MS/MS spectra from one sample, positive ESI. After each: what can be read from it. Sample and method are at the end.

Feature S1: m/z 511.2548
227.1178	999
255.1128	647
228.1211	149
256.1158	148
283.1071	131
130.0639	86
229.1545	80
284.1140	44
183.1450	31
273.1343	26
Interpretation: C27H35N4O6+; most likely C27H34N4O6 as [M+H]+. No structure assigned. Elutes at 391 s.
Annotated peaks: 130.0639: C9H8N+ | 227.1178: C14H15N2O+ | 229.1545: C11H21N2O3+ | 255.1128: C15H15N2O2+ | 283.1071: C16H15N2O3+

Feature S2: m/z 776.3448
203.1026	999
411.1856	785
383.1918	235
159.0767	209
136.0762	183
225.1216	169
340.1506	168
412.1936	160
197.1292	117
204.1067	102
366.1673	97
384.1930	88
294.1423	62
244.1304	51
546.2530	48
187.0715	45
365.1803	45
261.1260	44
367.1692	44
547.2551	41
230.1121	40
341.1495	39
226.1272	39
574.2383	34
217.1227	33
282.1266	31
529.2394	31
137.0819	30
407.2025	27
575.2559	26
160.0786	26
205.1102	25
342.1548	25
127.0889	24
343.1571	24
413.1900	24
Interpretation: C35H50N7O13+; most likely C35H49N7O13 as [M+H]+. No structure assigned. Class: Polypeptides. Elutes at 438 s.
Possible structures for C35H49N7O13 [M+H]+ (probability): CC(C)CC(NC(=O)C1CCC(=O)N1)C(=O)NC(CC(=O)O)C(=O)NC(C)C(=O)NC(Cc1ccc(O)cc1)C(=O)N1CCCC1C(=O)NC(CO)C(=O)O (in silico), p=0.10 | none of these, p=0.90
Annotated peaks: 159.0767: C6H11N2O3+ | 225.1216: C11H17N2O3+ | 230.1121: C9H16N3O4+ | 261.1260: C19H17O+ | 340.1506: C16H18N7O2+ | 366.1673: C22H24NO4+ | 383.1918: C17H27N4O6+

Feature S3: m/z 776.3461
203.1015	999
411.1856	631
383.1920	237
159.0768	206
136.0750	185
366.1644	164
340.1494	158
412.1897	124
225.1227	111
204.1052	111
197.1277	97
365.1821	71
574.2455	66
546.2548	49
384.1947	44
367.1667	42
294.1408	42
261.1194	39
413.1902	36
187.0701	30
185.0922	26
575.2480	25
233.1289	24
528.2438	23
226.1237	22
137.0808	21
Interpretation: C35H50N7O13+; most likely C35H49N7O13 as [M+H]+. No structure assigned. Class: Polypeptides. Elutes at 443 s.
Possible structures for C35H49N7O13 [M+H]+ (probability): CC(C)CC(NC(=O)C1CCC(=O)N1)C(=O)NC(CC(=O)O)C(=O)NC(C)C(=O)NC(Cc1ccc(O)cc1)C(=O)N1CCCC1C(=O)NC(CO)C(=O)O (in silico), p=0.10 | none of these, p=0.90
Annotated peaks: 136.0750: C8H10NO+ | 197.1277: C10H17N2O2+ | 203.1015: C8H15N2O4+ | 225.1227: C11H17N2O3+

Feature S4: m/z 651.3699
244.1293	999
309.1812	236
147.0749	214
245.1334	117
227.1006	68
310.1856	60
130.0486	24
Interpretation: The ion is C31H51N6O9+. Elutes at 414 s.
Annotated peaks: 147.0749: C5H11N2O3+ | 309.1812: C17H21N6+

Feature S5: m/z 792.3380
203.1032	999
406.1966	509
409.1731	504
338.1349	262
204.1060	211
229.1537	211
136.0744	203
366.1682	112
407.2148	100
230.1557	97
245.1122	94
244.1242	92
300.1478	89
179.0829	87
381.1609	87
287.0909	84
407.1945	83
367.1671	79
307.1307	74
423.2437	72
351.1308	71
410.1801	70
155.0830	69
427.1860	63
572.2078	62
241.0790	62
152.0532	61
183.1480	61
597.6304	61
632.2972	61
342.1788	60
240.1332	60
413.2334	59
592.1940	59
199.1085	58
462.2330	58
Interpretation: No annotation. Elutes at 385 s.

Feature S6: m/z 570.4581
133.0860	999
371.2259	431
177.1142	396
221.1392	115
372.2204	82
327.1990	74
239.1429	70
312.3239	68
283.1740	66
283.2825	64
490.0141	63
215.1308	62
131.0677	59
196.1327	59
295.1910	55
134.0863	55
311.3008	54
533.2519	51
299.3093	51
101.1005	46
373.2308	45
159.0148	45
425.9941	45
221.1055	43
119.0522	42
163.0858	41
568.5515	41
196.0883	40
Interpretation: The ion is C29H64NO9+. Class: Organooxygen compounds. Elutes at 568 s.
Annotated peaks: 133.0860: C6H13O3+ | 177.1142: C11H15NO+• | 196.1327: C11H18NO2+ | 221.1392: C13H19NO2+• | 239.1429: C17H19O+ | 283.1740: C12H27O7+ | 312.3239: C20H42NO+ | 327.1990: C14H31O8+ | 371.2259: C16H35O9+ loss of C13H29N | 372.2204: C15H34NO9+ loss of C14H30

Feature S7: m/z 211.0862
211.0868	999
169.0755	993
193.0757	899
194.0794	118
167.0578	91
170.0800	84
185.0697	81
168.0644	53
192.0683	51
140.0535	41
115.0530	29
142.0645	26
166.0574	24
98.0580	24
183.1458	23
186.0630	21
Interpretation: Level 2: 1-acetyl beta carboline | C13H10N2O | [M+H]+ | CC(=O)c1nccc2c1[nH]c1ccccc12 No standard was run, so an isomer is possible. Belongs to Alkaloids and derivatives > Harmala alkaloids. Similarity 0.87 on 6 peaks. Elutes at 438 s.
Annotated peaks: 169.0755: C11H9N2+ loss of C2H2O | 185.0697: C11H9N2O+ loss of C2H2 | 193.0757: C13H9N2+ loss of H2O | 211.0868: C13H11N2O+ precursor

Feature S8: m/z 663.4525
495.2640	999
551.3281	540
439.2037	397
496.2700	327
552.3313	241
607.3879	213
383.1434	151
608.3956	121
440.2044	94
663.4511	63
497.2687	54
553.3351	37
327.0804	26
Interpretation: [M+H]+, C42H63O4P, CC(C)(C)c1ccc(OP(=O)(Oc2ccc(C(C)(C)C)cc2C(C)(C)C)Oc2ccc(C(C)(C)C)cc2C(C)(C)C)c(C(C)(C)C)c1, Tris(2,4-di-tert-butylphenyl)phosphate [level 2] A positional isomer or stereoisomer could give the same spectrum. Compound class: Organic acids and derivatives / Organic phosphoric acids and derivatives. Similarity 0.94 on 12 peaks. Elutes at 596 s.
Annotated peaks: 495.2640: C30H40O4P+ loss of C12H24 | 551.3281: C34H48O4P+ loss of C8H16 | 607.3879: C38H56O4P+ loss of C4H8 | 608.3956: C38H57O4P+• | 663.4511: C42H64O4P+ precursor

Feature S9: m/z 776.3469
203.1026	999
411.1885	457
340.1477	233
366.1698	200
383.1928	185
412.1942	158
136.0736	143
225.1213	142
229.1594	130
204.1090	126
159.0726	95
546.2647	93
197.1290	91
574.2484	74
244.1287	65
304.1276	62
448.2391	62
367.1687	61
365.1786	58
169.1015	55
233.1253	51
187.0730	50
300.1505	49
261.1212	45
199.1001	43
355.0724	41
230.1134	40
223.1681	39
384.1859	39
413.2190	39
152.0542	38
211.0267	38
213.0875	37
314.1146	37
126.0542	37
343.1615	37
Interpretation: C35H50N7O13+; most likely C35H49N7O13 as [M+H]+. No structure assigned. Class: Polypeptides. Elutes at 437 s.
Possible structures for C35H49N7O13 [M+H]+ (probability): CC(C)CC(NC(=O)C1CCC(=O)N1)C(=O)NC(CC(=O)O)C(=O)NC(C)C(=O)NC(Cc1ccc(O)cc1)C(=O)N1CCCC1C(=O)NC(CO)C(=O)O (in silico), p=0.10 | none of these, p=0.90
Annotated peaks: 136.0736: C6H8N4+• | 204.1090: C6H14N5O3+ | 300.1505: C8H22N5O7+ | 304.1276: C15H18N3O4+ | 411.1885: C23H27N2O5+ | 448.2391: C18H34N5O8+

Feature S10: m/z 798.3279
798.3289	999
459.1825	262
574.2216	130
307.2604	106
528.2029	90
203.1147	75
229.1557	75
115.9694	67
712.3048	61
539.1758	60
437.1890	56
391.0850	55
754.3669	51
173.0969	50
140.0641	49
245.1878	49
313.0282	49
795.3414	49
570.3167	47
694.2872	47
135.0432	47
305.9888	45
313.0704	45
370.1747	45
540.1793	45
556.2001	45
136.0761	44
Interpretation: C35H49N7NaO13+; most likely C35H49N7O13 as [M+Na]+. No structure assigned. Class: Polypeptides. This ion alone may not settle the call. Elutes at 514 s.
Annotated peaks: 135.0432: C8H7O2+ | 203.1147: C10H16N2NaO+ | 229.1557: C14H22NaO+ | 798.3289: C35H49N7NaO13+ precursor

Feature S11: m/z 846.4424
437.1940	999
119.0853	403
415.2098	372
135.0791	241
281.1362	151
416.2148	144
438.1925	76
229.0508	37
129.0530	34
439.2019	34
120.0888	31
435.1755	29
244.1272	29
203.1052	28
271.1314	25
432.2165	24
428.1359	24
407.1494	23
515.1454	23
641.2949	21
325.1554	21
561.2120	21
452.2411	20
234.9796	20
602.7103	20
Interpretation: Not annotated. Elutes at 456 s.

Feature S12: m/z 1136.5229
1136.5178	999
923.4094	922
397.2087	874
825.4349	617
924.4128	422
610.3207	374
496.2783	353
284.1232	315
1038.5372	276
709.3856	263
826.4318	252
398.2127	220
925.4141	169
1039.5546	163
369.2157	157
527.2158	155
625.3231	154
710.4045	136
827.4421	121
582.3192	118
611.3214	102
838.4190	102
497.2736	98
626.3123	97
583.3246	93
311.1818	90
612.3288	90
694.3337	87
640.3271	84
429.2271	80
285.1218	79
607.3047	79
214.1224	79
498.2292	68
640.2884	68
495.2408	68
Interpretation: Unknown. Elutes at 427 s.

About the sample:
Instrument: maXis
Study design: Cutibacterium acnes and Staphylococcus aureus skin bacteria were grown alone and together in BHI medium under anaerobic conditions for several days. Culture supernatants were profiled by LC-MS/MS to find metabolites changed by coculture, alongside medium and analysis blanks.
Preparation in this study: Supernatant freeze-dried, extracted with methanol-water (4:1); UPLC C18 Kinetex 1.7 um 50x2.1 mm, maXis Q-TOF, ESI positive.
Medium: BHI broth, anaerobic
Time: day 7
Run type: medium control
Extract: methanol-water (4:1)
Title: C.acnes and S.aureus BHI coculture
